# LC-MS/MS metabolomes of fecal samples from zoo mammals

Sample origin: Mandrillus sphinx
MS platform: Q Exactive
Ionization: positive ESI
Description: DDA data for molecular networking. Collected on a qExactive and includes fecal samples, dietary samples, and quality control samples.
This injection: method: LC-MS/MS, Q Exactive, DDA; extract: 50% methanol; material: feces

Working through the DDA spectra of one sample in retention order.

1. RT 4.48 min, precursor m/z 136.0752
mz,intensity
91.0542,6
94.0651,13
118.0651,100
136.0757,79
The ion is C8H10NO+. Estimated probability 1.00.
Assigned peaks: 91.0542: C7H7+; 94.0651: C6H8N+; 118.0651: C8H8N+; 136.0757: C8H10NO+ (precursor)

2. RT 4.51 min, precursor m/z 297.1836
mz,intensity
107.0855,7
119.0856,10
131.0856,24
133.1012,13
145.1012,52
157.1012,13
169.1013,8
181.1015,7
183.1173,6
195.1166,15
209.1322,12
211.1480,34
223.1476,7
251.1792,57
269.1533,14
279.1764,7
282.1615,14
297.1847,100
The ion is C20H25O2+. Estimated probability 1.00.
Assigned peaks: 107.0855: C8H11+; 119.0856: C9H11+; 131.0856: C10H11+; 133.1012: C10H13+; 145.1012: C11H13+; 157.1012: C12H13+; 169.1013: C13H13+; 181.1015: C14H13+; 183.1173: C14H15+; 195.1166: C15H15+; 209.1322: C16H17+; 211.1480: C16H19+; 223.1476: C17H19+; 251.1792: C19H23+; 269.1533: C18H21O2+; 282.1615: C19H22O2+•; 297.1847: C20H25O2+ (precursor)

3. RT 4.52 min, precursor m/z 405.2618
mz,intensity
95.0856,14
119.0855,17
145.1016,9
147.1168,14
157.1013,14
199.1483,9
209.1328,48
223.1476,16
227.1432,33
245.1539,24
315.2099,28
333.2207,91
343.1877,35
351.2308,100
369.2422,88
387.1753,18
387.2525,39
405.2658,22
Ion C24H37O5+, likely [M+H]+ of C24H36O5; structure open. Class: Steroids and steroid derivatives. Estimated probability 0.82.
Ranked candidates for C24H36O5 [M+H]+: 12alpha-hydroxy-3,7-diketocholanic acid, CC(CCC(=O)O)C1CCC2C3C(=O)CC4CC(=O)CCC4(C)C3CC(O)C12C: 0.15; 3alpha,12alpha-Dihydroxy-6-oxo-5beta-chol-7-en-24-oic Acid, CC(CCC(=O)O)C1CCC2C3=CC(=O)C4CC(O)CCC4(C)C3CC(O)C21C: 0.09; 6,7-diketolithocholic acid, CC(CCC(=O)O)C1CCC2C3C(=O)C(=O)C4CC(O)CCC4(C)C3CCC12C: 0.04; 3alpha-Hydroxy-1,7-dioxo-5beta-cholan-24-oic Acid, CC(CCC(=O)O)C1CCC2C3C(=O)CC4CC(O)CC(=O)C4(C)C3CCC12C: 0.04; 2beta,3beta-Dihydroxy-6-oxo-5alpha-chol-7-en-24-oic acid, CC(CCC(=O)O)C1CCC2C3=CC(=O)C4CC(O)C(O)CC4(C)C3CCC21C: 0.03; other: 0.65
Assigned peaks: 95.0856: C7H11+; 119.0855: C9H11+; 145.1016: C11H13+; 147.1168: C11H15+; 157.1013: C12H13+; 199.1483: C15H19+; 209.1328: C16H17+; 227.1432: C16H19O+; 245.1539: C16H21O2+; 315.2099: C24H27+; 333.2207: C24H29O+; 351.2308: C24H31O2+; 369.2422: C24H33O3+; 387.2525: C24H35O4+; 405.2658: C24H37O5+ (precursor)

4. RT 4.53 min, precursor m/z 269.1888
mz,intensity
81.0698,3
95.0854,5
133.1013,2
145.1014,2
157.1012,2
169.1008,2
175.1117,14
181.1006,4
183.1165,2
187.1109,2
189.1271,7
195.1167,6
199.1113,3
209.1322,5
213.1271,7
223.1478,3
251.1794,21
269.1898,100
The ion is C19H25O+. Estimated probability 1.00.
Assigned peaks: 81.0698: C6H9+; 95.0854: C7H11+; 133.1013: C10H13+; 145.1014: C11H13+; 157.1012: C12H13+; 169.1008: C13H13+; 175.1117: C12H15O+; 181.1006: C14H13+; 183.1165: C14H15+; 187.1109: C13H15O+; 189.1271: C13H17O+; 195.1167: C15H15+; 199.1113: C14H15O+; 209.1322: C16H17+; 213.1271: C15H17O+; 223.1478: C17H19+; 251.1794: C19H23+; 269.1898: C19H25O+ (precursor)

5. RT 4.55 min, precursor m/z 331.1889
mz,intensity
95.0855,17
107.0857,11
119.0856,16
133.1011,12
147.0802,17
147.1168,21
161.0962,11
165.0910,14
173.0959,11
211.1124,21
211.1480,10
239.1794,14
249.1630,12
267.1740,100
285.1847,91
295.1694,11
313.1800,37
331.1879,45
The ion is C20H27O4+. Estimated probability 1.00.
Assigned peaks: 95.0855: C7H11+; 107.0857: C8H11+; 119.0856: C9H11+; 133.1011: C10H13+; 147.0802: C10H11O+; 147.1168: C11H15+; 161.0962: C11H13O+; 165.0910: C10H13O2+; 173.0959: C12H13O+; 211.1124: C15H15O+; 211.1480: C16H19+; 239.1794: C18H23+; 249.1630: C19H21+; 267.1740: C19H23O+; 285.1847: C19H25O2+; 295.1694: C20H23O2+; 313.1800: C20H25O3+; 331.1879: C20H27O4+ (precursor)

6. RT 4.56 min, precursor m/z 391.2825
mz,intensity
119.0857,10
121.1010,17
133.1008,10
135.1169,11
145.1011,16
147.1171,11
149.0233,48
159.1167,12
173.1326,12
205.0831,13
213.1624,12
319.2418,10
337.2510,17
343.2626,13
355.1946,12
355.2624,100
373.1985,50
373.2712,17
The ion is C24H39O4+. Class: Steroids and steroid derivatives. Estimated probability 1.00.
Ranked candidates: CC(CCC(=O)O)C1CCC2C3C(O)CC4CC(O)CCC4(CO)C3CCC12C as [M+H-H2O]+: 0.06; 3beta,6beta-Dihydroxychol-4-en-24-oic Acid, CC(CCC(=O)O)C1CCC2C3CC(O)C4=CC(O)CCC4(C)C3CCC12C as [M+H]+: 0.04; 3beta-Hydroxy-11-oxo-5beta-cholan-24-oic Acid, CC(CCC(=O)O)C1CCC2C3CCC4CC(O)CCC4(C)C3C(=O)CC12C as [M+H]+: 0.03; CC(CCC(=O)O)C1CCC2C3CCC4CC(O)CCC4(CO)C3CC(O)C12C as [M+H-H2O]+: 0.03; 3alpha,11beta,12beta-Trihydroxy-5beta-cholan-24-oic Acid, CC(CCC(=O)O)C1CCC2C3CCC4CC(O)CCC4(C)C3C(O)C(O)C12C as [M+H-H2O]+: 0.03; other: 0.81
Assigned peaks: 119.0857: C9H11+; 121.1010: C9H13+; 133.1008: C10H13+; 135.1169: C10H15+; 145.1011: C11H13+; 147.1171: C11H15+; 149.0233: C8H5O3+; 159.1167: C12H15+; 173.1326: C13H17+; 319.2418: C24H31+; 343.2626: C23H35O2+; 355.2624: C24H35O2+

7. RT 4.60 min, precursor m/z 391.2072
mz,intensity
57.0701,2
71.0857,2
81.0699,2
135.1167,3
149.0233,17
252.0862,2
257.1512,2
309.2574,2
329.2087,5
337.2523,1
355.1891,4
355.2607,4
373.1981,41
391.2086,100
Ion C20H32NaO6+, likely [M+Na]+ of C20H32O6; structure open. Estimated probability 0.92.
Assigned peaks: 57.0701: C4H9+; 71.0857: C5H11+; 81.0699: C6H9+; 135.1167: C10H15+; 149.0233: C8H5O3+; 257.1512: C15H22NaO2+; 329.2087: C19H30NaO3+; 373.1981: C20H30NaO5+; 391.2086: C20H32NaO6+ (precursor)

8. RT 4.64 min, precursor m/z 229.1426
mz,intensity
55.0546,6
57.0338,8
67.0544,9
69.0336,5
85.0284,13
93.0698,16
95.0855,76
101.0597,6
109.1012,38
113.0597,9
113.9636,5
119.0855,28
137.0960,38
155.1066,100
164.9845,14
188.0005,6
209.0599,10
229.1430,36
Ion C12H21O4+, likely [M+H]+ of C12H20O4; structure open. Estimated probability 0.94.
Assigned peaks: 55.0546: C4H7+; 57.0338: C3H5O+; 67.0544: C5H7+; 69.0336: C4H5O+; 85.0284: C4H5O2+; 93.0698: C7H9+; 95.0855: C7H11+; 101.0597: C5H9O2+; 109.1012: C8H13+; 113.0597: C6H9O2+; 119.0855: C9H11+; 137.0960: C9H13O+; 155.1066: C9H15O2+; 229.1430: C12H21O4+ (precursor)

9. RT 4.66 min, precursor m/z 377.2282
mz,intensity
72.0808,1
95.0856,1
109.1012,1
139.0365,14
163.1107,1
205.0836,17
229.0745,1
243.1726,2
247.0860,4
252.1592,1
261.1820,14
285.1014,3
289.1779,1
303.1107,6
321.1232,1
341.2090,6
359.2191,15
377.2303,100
Ion C20H34NaO5+, likely [M+Na]+ of C20H34O5; structure open. Estimated probability 0.91.
Assigned peaks: 95.0856: C7H11+; 109.1012: C8H13+; 139.0365: C5H8NaO3+; 163.1107: C11H15O+; 205.0836: C10H14NaO3+; 243.1726: C15H24NaO+; 261.1820: C15H26NaO2+; 289.1779: C16H26NaO3+; 359.2191: C20H32NaO4+; 377.2303: C20H34NaO5+ (precursor)

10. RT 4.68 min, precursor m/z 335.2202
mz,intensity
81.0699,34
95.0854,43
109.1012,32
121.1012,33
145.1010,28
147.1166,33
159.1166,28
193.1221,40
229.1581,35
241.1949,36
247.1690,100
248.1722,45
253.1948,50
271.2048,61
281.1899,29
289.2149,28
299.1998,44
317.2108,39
The ion is C20H31O4+. Estimated probability 1.00.
Assigned peaks: 81.0699: C6H9+; 95.0854: C7H11+; 109.1012: C8H13+; 121.1012: C9H13+; 145.1010: C11H13+; 147.1166: C11H15+; 159.1166: C12H15+; 193.1221: C12H17O2+; 229.1581: C16H21O+; 241.1949: C18H25+; 247.1690: C16H23O2+; 253.1948: C19H25+; 271.2048: C19H27O+; 281.1899: C20H25O+; 299.1998: C20H27O2+; 317.2108: C20H29O3+

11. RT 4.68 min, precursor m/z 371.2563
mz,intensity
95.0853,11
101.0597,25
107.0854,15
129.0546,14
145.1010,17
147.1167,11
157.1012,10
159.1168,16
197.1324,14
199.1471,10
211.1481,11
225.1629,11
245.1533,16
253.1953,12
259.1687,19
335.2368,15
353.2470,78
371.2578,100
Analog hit: cholic acid | CC(CCC(=O)O)C1CCC2C3C(O)CC4CC(O)CCC4(C)C3CC(O)C12C | [M+H-2H2O]+ | delta -2.0157 | -H2. (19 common, 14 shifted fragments) That gives C24H35O3+. The formula is firmer than the structure.
Assigned peaks: 95.0853: C7H11+; 101.0597: C5H9O2+; 107.0854: C8H11+; 145.1010: C11H13+; 147.1167: C11H15+; 157.1012: C12H13+; 159.1168: C12H15+; 197.1324: C15H17+; 199.1471: C15H19+; 211.1481: C16H19+; 225.1629: C17H21+; 245.1533: C16H21O2+; 253.1953: C19H25+; 259.1687: C17H23O2+; 335.2368: C24H31O+; 353.2470: C24H33O2+; 371.2578: C24H35O3+ (precursor)

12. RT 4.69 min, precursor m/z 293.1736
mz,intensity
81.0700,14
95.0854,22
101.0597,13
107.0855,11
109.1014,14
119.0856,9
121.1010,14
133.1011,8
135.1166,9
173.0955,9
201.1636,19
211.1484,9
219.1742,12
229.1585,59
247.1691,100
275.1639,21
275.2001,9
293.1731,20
Level 3: related to the [M+H]+ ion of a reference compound, CC(C(=O)O)=C1CCC2(C)CCC(O)C(C)C2C1=O, with +C2H2 (+26.0157 Da). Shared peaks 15, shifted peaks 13. Likely C17H24O4, observed as [M+H]+. Suggests C2H2 more (two carbons and a double bond). The link is tentative.
Assigned peaks: 81.0700: C6H9+; 95.0854: C7H11+; 107.0855: C8H11+; 109.1014: C8H13+; 119.0856: C9H11+; 121.1010: C9H13+; 133.1011: C10H13+; 135.1166: C10H15+; 173.0955: C12H13O+; 201.1636: C15H21+; 211.1484: C16H19+; 219.1742: C15H23O+; 229.1585: C16H21O+; 247.1691: C16H23O2+; 275.1639: C17H23O3+; 293.1731: C17H25O4+ (precursor)

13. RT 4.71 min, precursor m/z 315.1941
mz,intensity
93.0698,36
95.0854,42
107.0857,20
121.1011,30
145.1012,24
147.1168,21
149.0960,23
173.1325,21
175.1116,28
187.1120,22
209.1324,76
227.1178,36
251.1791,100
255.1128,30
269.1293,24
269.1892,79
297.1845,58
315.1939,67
Level 3: related to the [M+H]+ ion of 3,8,12,16-tetramethyl-7,18-dioxatricyclo[13.3.0.06,8]octadeca-2,11,15-trien-17-one, CC1=CCCC2(C)OC2CCC(C)=CC2OC(=O)C(C)=C2CC1, with -H2 (-2.0157 Da). (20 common, 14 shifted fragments) That gives C20H26O3 ([M+H]+). The link is tentative.
Assigned peaks: 93.0698: C7H9+; 95.0854: C7H11+; 107.0857: C8H11+; 121.1011: C9H13+; 145.1012: C11H13+; 147.1168: C11H15+; 149.0960: C10H13O+; 173.1325: C13H17+; 175.1116: C12H15O+; 187.1120: C13H15O+; 209.1324: C16H17+; 251.1791: C19H23+; 269.1892: C19H25O+; 297.1845: C20H25O2+; 315.1939: C20H27O3+ (precursor)

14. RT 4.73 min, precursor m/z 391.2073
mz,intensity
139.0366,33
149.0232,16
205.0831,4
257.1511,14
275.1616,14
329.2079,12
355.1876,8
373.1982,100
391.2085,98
Ion C20H32NaO6+, likely [M+Na]+ of C20H32O6; structure open. Estimated probability 0.97.
Assigned peaks: 139.0366: C5H8NaO3+; 149.0232: C8H5O3+; 205.0831: C10H14NaO3+; 257.1511: C15H22NaO2+; 275.1616: C15H24NaO3+; 329.2079: C19H30NaO3+; 373.1982: C20H30NaO5+; 391.2085: C20H32NaO6+ (precursor)

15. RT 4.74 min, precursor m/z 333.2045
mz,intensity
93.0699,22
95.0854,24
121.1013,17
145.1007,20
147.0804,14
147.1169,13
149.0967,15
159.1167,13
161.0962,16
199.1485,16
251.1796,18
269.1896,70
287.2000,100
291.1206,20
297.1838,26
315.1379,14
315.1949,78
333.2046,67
The ion is C20H29O4+. Estimated probability 1.00.
Assigned peaks: 93.0699: C7H9+; 95.0854: C7H11+; 121.1013: C9H13+; 145.1007: C11H13+; 147.0804: C10H11O+; 147.1169: C11H15+; 149.0967: C10H13O+; 159.1167: C12H15+; 161.0962: C11H13O+; 199.1485: C15H19+; 251.1796: C19H23+; 269.1896: C19H25O+; 287.2000: C19H27O2+; 297.1838: C20H25O2+; 315.1949: C20H27O3+; 333.2046: C20H29O4+ (precursor)

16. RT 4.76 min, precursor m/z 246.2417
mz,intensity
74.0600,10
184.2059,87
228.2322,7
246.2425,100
Ion C14H32NO2+, likely [M+H]+ of C14H31NO2; structure open. Estimated probability 0.94.
Assigned peaks: 74.0600: C3H8NO+; 184.2059: C12H26N+; 228.2322: C14H30NO+; 246.2425: C14H32NO2+ (precursor)

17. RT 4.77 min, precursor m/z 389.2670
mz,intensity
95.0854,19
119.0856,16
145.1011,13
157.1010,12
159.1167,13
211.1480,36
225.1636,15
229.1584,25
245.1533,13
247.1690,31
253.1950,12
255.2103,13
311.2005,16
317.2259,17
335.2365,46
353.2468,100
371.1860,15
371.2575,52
The ion is C24H37O4+. Estimated probability 1.00.
Assigned peaks: 95.0854: C7H11+; 119.0856: C9H11+; 145.1011: C11H13+; 157.1010: C12H13+; 159.1167: C12H15+; 211.1480: C16H19+; 225.1636: C17H21+; 229.1584: C16H21O+; 245.1533: C16H21O2+; 247.1690: C16H23O2+; 253.1950: C19H25+; 255.2103: C19H27+; 311.2005: C21H27O2+; 317.2259: C24H29+; 335.2365: C24H31O+; 353.2468: C24H33O2+; 371.2575: C24H35O3+

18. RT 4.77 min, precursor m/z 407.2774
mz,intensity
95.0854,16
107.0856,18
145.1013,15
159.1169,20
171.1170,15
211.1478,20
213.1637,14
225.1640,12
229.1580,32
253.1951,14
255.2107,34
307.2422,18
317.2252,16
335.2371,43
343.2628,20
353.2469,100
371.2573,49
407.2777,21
Ion C24H39O5+, likely [M+H]+ of C24H38O5; structure open. Class: Steroids and steroid derivatives. Estimated probability 0.74.
Assigned peaks: 95.0854: C7H11+; 107.0856: C8H11+; 145.1013: C11H13+; 159.1169: C12H15+; 171.1170: C13H15+; 211.1478: C16H19+; 213.1637: C16H21+; 229.1580: C16H21O+; 255.2107: C19H27+; 307.2422: C23H31+; 317.2252: C24H29+; 335.2371: C24H31O+; 343.2628: C23H35O2+; 353.2469: C24H33O2+; 371.2573: C24H35O3+; 407.2777: C24H39O5+ (precursor)

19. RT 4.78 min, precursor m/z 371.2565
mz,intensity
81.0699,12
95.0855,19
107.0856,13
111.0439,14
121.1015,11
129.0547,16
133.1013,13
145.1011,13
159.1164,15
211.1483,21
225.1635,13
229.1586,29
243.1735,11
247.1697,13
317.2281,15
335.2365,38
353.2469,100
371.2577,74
The ion is C24H35O3+. Class: Steroids and steroid derivatives. Estimated probability 1.00.
Assigned peaks: 81.0699: C6H9+; 95.0855: C7H11+; 107.0856: C8H11+; 111.0439: C6H7O2+; 121.1015: C9H13+; 129.0547: C6H9O3+; 133.1013: C10H13+; 145.1011: C11H13+; 159.1164: C12H15+; 211.1483: C16H19+; 225.1635: C17H21+; 229.1586: C16H21O+; 243.1735: C17H23O+; 247.1697: C16H23O2+; 335.2365: C24H31O+; 353.2469: C24H33O2+; 371.2577: C24H35O3+ (precursor)

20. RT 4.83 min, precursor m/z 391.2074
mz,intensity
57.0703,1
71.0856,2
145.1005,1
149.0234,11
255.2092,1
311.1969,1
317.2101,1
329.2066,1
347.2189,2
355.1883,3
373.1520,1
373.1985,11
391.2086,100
Ion C20H32NaO6+, likely [M+Na]+ of C20H32O6; structure open. Estimated probability 0.93.
Assigned peaks: 57.0703: C4H9+; 71.0856: C5H11+; 145.1005: C11H13+; 149.0234: C8H5O3+; 311.1969: C19H28NaO2+; 317.2101: C20H29O3+; 347.2189: C19H32NaO4+; 373.1985: C20H30NaO5+; 391.2086: C20H32NaO6+ (precursor)
